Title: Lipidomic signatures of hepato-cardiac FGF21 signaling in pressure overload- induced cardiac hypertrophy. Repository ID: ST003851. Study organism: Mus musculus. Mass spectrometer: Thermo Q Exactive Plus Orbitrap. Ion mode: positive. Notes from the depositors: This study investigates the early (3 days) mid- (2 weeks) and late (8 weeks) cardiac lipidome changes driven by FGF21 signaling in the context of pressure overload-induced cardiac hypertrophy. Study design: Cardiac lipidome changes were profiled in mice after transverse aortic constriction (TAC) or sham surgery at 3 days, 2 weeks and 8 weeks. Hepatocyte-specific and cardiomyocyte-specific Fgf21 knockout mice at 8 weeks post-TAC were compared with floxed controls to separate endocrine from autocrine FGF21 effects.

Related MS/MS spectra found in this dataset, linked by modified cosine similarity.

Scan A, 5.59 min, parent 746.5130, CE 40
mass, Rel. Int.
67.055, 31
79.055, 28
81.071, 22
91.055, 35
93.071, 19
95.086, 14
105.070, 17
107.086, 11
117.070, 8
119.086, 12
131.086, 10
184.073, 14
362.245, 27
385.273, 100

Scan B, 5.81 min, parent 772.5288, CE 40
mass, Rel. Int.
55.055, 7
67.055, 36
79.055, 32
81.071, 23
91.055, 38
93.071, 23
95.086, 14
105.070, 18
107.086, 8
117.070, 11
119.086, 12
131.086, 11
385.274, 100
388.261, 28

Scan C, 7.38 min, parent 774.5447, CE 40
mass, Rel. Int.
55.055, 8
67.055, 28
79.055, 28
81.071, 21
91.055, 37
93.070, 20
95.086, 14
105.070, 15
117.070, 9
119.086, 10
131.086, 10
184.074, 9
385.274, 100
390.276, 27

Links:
C = B +H2 (2.016)
B = A +C2H2 (26.016)

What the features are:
B: Level 3: C45H74NO7P | [M+H]+ | PE O-40:9 or isomer. Belongs to ether phosphatidylethanolamine.
C: Composition C45H77NO7P+; not identified further. Likely class: Glycerophospholipids.
A: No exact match. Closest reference: PE O-40:8 ([M+H]+ 774.5432), shifted by -28.0313 (-C2H4). So [M+H]+ of C43H72NO7P. The scaffold is a hypothesis.
